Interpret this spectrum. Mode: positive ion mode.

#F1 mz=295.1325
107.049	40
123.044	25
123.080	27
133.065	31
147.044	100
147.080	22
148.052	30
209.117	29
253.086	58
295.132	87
Composition C19H19O3+; not identified further. Estimated probability 0.99. Elutes at 4.1 min.
Assigned peaks: 295.132: precursor; 253.086: C16H13O3+ (C3H6 lost); 148.052: C9H8O2+•; 147.080: C10H11O+; 147.044: C9H7O2+; 133.065: C9H9O+; 123.080: C8H11O+; 123.044: C7H7O2+; 107.049: C7H7O+

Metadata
Source given for the study: built environment
Acquired on: Q Exactive
Study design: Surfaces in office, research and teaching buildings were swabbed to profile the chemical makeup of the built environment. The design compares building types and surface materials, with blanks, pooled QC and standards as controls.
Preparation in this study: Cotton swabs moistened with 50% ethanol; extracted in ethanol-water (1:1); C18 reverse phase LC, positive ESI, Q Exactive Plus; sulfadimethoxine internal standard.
Method: C18 positive ESI Q Exactive Plus
Extract: 50% ethanol
Surface location: floor_by_exit
Material: cloth surface swab
Setting: research building
Data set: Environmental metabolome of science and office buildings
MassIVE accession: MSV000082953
